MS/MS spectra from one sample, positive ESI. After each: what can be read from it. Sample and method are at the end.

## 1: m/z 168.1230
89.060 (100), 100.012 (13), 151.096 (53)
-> Ion formula C6H18NO4+; adduct and structure open. Eluted at 1.5 min. Energy setting: 57.
Structure candidates for C6H14O4 [M+NH4]+, most likely first: 0.41 Triethylene glycol, OCCOCCOCCO | 0.59 other
Peaks: m/z 89.060 C4H9O2+ (C2H9NO2 lost) | m/z 151.096 C6H15O4+ (NH3 lost)

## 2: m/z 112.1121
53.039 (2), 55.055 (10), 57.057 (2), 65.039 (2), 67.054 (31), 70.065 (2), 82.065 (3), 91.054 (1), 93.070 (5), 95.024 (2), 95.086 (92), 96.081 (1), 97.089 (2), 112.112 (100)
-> Ion formula C7H14N+; adduct and structure open. Eluted at 1.5 min. Energy setting: 57.
Peaks: m/z 55.055 C4H7+ (C3H7N lost) | m/z 67.054 C5H7+ (C2H7N lost) | m/z 95.086 C7H11+ (NH3 lost) | m/z 112.112 C7H14N+ (precursor)

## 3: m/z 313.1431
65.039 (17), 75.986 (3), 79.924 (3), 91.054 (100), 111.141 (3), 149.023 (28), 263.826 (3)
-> Ion formula C19H21O4+; adduct and structure open. Eluted at 1.6 min. Energy setting: 57.
Peaks: m/z 65.039 C5H5+ | m/z 91.054 C7H7+ | m/z 149.023 C8H5O3+

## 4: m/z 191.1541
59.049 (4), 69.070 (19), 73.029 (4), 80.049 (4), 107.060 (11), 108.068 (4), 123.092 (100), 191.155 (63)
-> Ion formula C12H19N2+; adduct and structure open. Eluted at 1.6 min. Energy setting: 57.
Structure candidates for C12H19N2 [M]+, most likely first: 0.12 CC(C)=CC[n+]1ccc(N(C)C)cc1 (in silico) | 0.88 other
Peaks: m/z 69.070 C5H9+ | m/z 107.060 C6H7N2+ (C6H12 lost) | m/z 123.092 C7H11N2+ (C5H8 lost) | m/z 191.155 C12H19N2+ (precursor)

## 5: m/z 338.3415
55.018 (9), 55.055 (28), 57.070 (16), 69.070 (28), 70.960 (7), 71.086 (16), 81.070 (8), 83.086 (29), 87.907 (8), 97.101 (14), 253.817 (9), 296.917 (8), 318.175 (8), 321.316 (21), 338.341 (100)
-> Ion formula C22H44NO+; adduct and structure open. Eluted at 1.6 min. Energy setting: 57.
Peaks: m/z 55.018 C3H3O+ | m/z 55.055 C4H7+ | m/z 57.070 C4H9+ | m/z 69.070 C5H9+ | m/z 71.086 C5H11+ | m/z 81.070 C6H9+ | m/z 83.086 C6H11+ | m/z 97.101 C7H13+ | m/z 321.316 C22H41O+ (NH3 lost) | m/z 338.341 C22H44NO+ (precursor)

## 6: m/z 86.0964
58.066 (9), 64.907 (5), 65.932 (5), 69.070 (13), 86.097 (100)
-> Ion formula C5H12N+; adduct and structure open. May be an in-source fragment. Eluted at 1.5 min. Energy setting: 57.
Peaks: m/z 58.066 C3H8N+ (C2H4 lost) | m/z 69.070 C5H9+ (NH3 lost) | m/z 86.097 C5H12N+ (precursor)

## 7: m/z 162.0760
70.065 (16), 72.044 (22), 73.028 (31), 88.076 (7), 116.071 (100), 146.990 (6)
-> Ion C6H12NO4+, likely [M+H]+ of C6H11NO4; structure open. Likely class: Carboxylic acids and derivatives. Eluted at 1.5 min. Energy setting: 57.
Peaks: m/z 70.065 C4H8N+ (C2H4O4 lost) | m/z 72.044 C3H6NO+ (C3H6O3 lost) | m/z 73.028 C3H5O2+ (C3H7NO2 lost) | m/z 88.076 C4H10NO+ (C2H2O3 lost) | m/z 116.071 C5H10NO2+ (CH2O2 lost)

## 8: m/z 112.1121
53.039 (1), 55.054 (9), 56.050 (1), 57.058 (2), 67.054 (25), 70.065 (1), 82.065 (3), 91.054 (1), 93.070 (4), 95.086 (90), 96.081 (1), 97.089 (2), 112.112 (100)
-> Ion formula C7H14N+; adduct and structure open. Eluted at 1.5 min. Energy setting: 57.
Peaks: m/z 55.054 C4H7+ (C3H7N lost) | m/z 67.054 C5H7+ (C2H7N lost) | m/z 95.086 C7H11+ (NH3 lost) | m/z 112.112 C7H14N+ (precursor)

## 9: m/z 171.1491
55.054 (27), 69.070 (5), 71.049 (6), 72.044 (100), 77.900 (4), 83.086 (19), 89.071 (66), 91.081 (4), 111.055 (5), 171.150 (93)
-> Ion C9H19N2O+, likely [M+H]+ of C9H18N2O; structure open. Eluted at 1.6 min. Energy setting: 57.
Structure candidates for C9H18N2O [M+H]+, most likely first: 0.28 3-Cyclohexyl-1,1-dimethylurea, CN(C)C(=O)NC1CCCCC1 | 0.72 other
Peaks: m/z 55.054 C4H7+ | m/z 69.070 C5H9+ | m/z 71.049 C4H7O+ | m/z 72.044 C3H6NO+ (C6H13N lost) | m/z 83.086 C6H11+ (C3H8N2O lost) | m/z 89.071 C3H9N2O+ (C6H10 lost) | m/z 171.150 C9H19N2O+ (precursor)

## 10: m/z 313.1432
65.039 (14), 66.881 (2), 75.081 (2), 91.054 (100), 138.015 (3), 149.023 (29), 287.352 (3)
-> Ion formula C19H21O4+; adduct and structure open. Eluted at 1.5 min. Energy setting: 57.
Peaks: m/z 65.039 C5H5+ | m/z 91.054 C7H7+ | m/z 149.023 C8H5O3+

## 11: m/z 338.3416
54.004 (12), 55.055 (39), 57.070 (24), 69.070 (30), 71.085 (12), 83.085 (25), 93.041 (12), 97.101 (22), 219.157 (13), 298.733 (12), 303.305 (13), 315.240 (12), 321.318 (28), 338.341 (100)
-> Ion formula C22H44NO+; adduct and structure open. Eluted at 1.5 min. Energy setting: 57.
Peaks: m/z 55.055 C4H7+ | m/z 57.070 C4H9+ | m/z 69.070 C5H9+ | m/z 71.085 C5H11+ | m/z 83.085 C6H11+ | m/z 97.101 C7H13+ | m/z 303.305 C22H39+ (H2O + NH3 lost) | m/z 338.341 C22H44NO+ (precursor)

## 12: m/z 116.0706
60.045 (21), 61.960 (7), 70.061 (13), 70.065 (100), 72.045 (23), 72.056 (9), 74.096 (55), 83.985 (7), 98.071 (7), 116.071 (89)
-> Ion formula C5H10NO2+; adduct and structure open. Eluted at 1.5 min. Energy setting: 57.
Peaks: m/z 60.045 C2H6NO+ (C3H4O lost) | m/z 70.065 C4H8N+ (CH2O2 lost) | m/z 72.045 C3H6NO+ (C2H4O lost) | m/z 116.071 C5H10NO2+ (precursor)

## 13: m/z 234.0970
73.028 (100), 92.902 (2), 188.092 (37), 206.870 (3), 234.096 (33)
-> Ion formula C9H16NO6+; adduct and structure open. Eluted at 1.5 min. Energy setting: 57.
Peaks: m/z 73.028 C3H5O2+ | m/z 188.092 C8H14NO4+ (CH2O2 lost) | m/z 234.096 C9H16NO6+ (precursor)

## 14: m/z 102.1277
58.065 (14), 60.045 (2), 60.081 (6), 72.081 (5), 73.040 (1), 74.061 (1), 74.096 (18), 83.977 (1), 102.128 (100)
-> Ion formula C6H16N+; adduct and structure open. Eluted at 1.5 min. Energy setting: 57.
Peaks: m/z 58.065 C3H8N+ (C3H8 lost) | m/z 60.081 C3H10N+ (C3H6 lost) | m/z 72.081 C4H10N+ (C2H6 lost) | m/z 74.096 C4H12N+ (C2H4 lost) | m/z 102.128 C6H16N+ (precursor)

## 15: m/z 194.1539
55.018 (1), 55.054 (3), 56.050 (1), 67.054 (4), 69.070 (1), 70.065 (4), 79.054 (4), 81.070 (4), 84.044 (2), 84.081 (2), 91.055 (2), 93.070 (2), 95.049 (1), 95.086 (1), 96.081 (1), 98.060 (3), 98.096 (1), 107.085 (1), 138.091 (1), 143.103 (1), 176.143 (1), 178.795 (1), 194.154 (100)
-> Ion C12H20NO+, likely [M+H]+ of C12H19NO; structure open. Eluted at 1.6 min. Energy setting: 57.
Structure candidates for C12H19NO [M+H]+, most likely first: 0.15 1-azatricyclo[7.3.1.05,13]tridecan-2-one, O=C1CCC2CCCC3CCCN1C32 | 0.06 4-methyl-9-azatricyclo[7.3.0.03,5]dodecan-8-one, CC1C2CCC(=O)N3CCCC3CC12 | 0.05 C=CCC1CCCC(=O)N2CCCC12 | 0.74 other
Peaks: m/z 55.018 C3H3O+ | m/z 55.054 C4H7+ | m/z 56.050 C3H6N+ | m/z 67.054 C5H7+ | m/z 69.070 C5H9+ | m/z 70.065 C4H8N+ | m/z 79.054 C6H7+ | m/z 81.070 C6H9+ | m/z 84.044 C4H6NO+ | m/z 84.081 C5H10N+ | m/z 91.055 C7H7+ | m/z 93.070 C7H9+ | m/z 95.049 C6H7O+ (C6H13N lost) | m/z 95.086 C7H11+ (C5H9NO lost) | m/z 96.081 C6H10N+ (C6H10O lost) | m/z 98.060 C5H8NO+ (C7H12 lost) | m/z 98.096 C6H12N+ (C6H8O lost) | m/z 107.085 C8H11+ (C4H9NO lost) | m/z 138.091 C8H12NO+ (C4H8 lost) | m/z 176.143 C12H18N+ (H2O lost) | m/z 194.154 C12H20NO+ (precursor)

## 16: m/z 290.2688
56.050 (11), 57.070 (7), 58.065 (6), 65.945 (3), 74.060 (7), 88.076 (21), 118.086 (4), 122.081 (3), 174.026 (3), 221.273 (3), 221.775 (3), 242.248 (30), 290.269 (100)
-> Ion formula C16H36NO3+; adduct and structure open. Likely class: Organonitrogen compounds. Eluted at 1.5 min. Energy setting: 57.
Peaks: m/z 56.050 C3H6N+ | m/z 57.070 C4H9+ | m/z 58.065 C3H8N+ | m/z 74.060 C3H8NO+ | m/z 88.076 C4H10NO+ | m/z 118.086 C5H12NO2+ | m/z 122.081 C4H12NO3+ | m/z 242.248 C15H32NO+ (CH4O2 lost) | m/z 290.269 C16H36NO3+ (precursor)

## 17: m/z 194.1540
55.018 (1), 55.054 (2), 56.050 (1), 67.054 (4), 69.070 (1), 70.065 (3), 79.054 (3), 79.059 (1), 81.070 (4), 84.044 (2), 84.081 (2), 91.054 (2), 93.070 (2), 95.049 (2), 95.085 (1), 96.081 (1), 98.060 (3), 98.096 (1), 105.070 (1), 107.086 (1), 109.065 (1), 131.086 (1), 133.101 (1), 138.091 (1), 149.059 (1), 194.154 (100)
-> Ion C12H20NO+, likely [M+H]+ of C12H19NO; structure open. Eluted at 1.5 min. Energy setting: 57.
Structure candidates for C12H19NO [M+H]+, most likely first: 0.15 1-azatricyclo[7.3.1.05,13]tridecan-2-one, O=C1CCC2CCCC3CCCN1C32 | 0.06 4-methyl-9-azatricyclo[7.3.0.03,5]dodecan-8-one, CC1C2CCC(=O)N3CCCC3CC12 | 0.05 C=CCC1CCCC(=O)N2CCCC12 | 0.74 other
Peaks: m/z 55.018 C3H3O+ | m/z 55.054 C4H7+ | m/z 56.050 C3H6N+ | m/z 67.054 C5H7+ | m/z 69.070 C5H9+ | m/z 70.065 C4H8N+ | m/z 79.054 C6H7+ | m/z 81.070 C6H9+ | m/z 84.044 C4H6NO+ | m/z 84.081 C5H10N+ | m/z 91.054 C7H7+ | m/z 93.070 C7H9+ | m/z 95.049 C6H7O+ (C6H13N lost) | m/z 95.085 C7H11+ (C5H9NO lost) | m/z 96.081 C6H10N+ (C6H10O lost) | m/z 98.060 C5H8NO+ (C7H12 lost) | m/z 98.096 C6H12N+ (C6H8O lost) | m/z 105.070 C8H9+ (C4H11NO lost) | m/z 107.086 C8H11+ (C4H9NO lost) | m/z 109.065 C7H9O+ (C5H11N lost) | m/z 131.086 C10H11+ (C2H9NO lost) | m/z 133.101 C10H13+ (C2H7NO lost) | m/z 138.091 C8H12NO+ (C4H8 lost) | m/z 194.154 C12H20NO+ (precursor)

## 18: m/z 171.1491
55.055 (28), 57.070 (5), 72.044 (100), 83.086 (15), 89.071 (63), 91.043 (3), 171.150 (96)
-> Ion C9H19N2O+, likely [M+H]+ of C9H18N2O; structure open. Eluted at 1.5 min. Energy setting: 57.
Structure candidates for C9H18N2O [M+H]+, most likely first: 0.28 3-Cyclohexyl-1,1-dimethylurea, CN(C)C(=O)NC1CCCCC1 | 0.72 other
Peaks: m/z 55.055 C4H7+ | m/z 57.070 C4H9+ | m/z 72.044 C3H6NO+ (C6H13N lost) | m/z 83.086 C6H11+ (C3H8N2O lost) | m/z 89.071 C3H9N2O+ (C6H10 lost) | m/z 171.150 C9H19N2O+ (precursor)

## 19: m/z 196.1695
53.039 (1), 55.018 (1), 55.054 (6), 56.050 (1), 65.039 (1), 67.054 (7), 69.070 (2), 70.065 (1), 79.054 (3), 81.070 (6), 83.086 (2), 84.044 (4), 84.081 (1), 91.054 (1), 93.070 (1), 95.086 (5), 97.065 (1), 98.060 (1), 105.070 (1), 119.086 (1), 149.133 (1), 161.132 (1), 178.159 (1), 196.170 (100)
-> Ion C12H22NO+, likely [M+H]+ of C12H21NO; structure open. Eluted at 1.6 min. Energy setting: 57.
Structure candidates for C12H21NO [M+H]+, most likely first: 0.16 5-[(E)-oct-1-enyl]pyrrolidin-2-one, CCCCCCC=CC1CCC(=O)N1 | 0.84 other
Peaks: m/z 53.039 C4H5+ | m/z 55.018 C3H3O+ | m/z 55.054 C4H7+ | m/z 56.050 C3H6N+ | m/z 65.039 C5H5+ | m/z 67.054 C5H7+ | m/z 69.070 C5H9+ | m/z 70.065 C4H8N+ | m/z 79.054 C6H7+ | m/z 81.070 C6H9+ | m/z 83.086 C6H11+ | m/z 84.044 C4H6NO+ | m/z 84.081 C5H10N+ | m/z 91.054 C7H7+ | m/z 93.070 C7H9+ | m/z 95.086 C7H11+ | m/z 97.065 C6H9O+ (C6H13N lost) | m/z 98.060 C5H8NO+ (C7H14 lost) | m/z 105.070 C8H9+ (C4H13NO lost) | m/z 119.086 C9H11+ (C3H11NO lost) | m/z 149.133 C11H17+ (CH5NO lost) | m/z 161.132 C12H17+ (H2O + NH3 lost) | m/z 178.159 C12H20N+ (H2O lost) | m/z 196.170 C12H22NO+ (precursor)

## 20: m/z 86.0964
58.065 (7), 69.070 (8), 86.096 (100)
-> Ion formula C5H12N+; adduct and structure open. May be an in-source fragment. Eluted at 1.5 min. Energy setting: 57.
Peaks: m/z 58.065 C3H8N+ (C2H4 lost) | m/z 69.070 C5H9+ (NH3 lost) | m/z 86.096 C5H12N+ (precursor)

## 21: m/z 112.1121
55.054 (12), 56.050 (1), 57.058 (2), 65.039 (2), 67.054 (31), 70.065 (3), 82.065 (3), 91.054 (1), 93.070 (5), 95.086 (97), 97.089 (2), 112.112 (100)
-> Ion formula C7H14N+; adduct and structure open. Eluted at 1.6 min. Energy setting: 57.
Peaks: m/z 55.054 C4H7+ (C3H7N lost) | m/z 67.054 C5H7+ (C2H7N lost) | m/z 95.086 C7H11+ (NH3 lost) | m/z 112.112 C7H14N+ (precursor)

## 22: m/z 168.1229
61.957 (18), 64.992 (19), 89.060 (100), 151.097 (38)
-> Ion formula C6H18NO4+; adduct and structure open. Eluted at 1.6 min. Energy setting: 57.
Structure candidates for C6H14O4 [M+NH4]+, most likely first: 0.37 Triethylene glycol, OCCOCCOCCO | 0.63 other
Peaks: m/z 89.060 C4H9O2+ (C2H9NO2 lost) | m/z 151.097 C6H15O4+ (NH3 lost)

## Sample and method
MS platform: Thermo Q Exactive HF hybrid Orbitrap
Run type: blank
Project: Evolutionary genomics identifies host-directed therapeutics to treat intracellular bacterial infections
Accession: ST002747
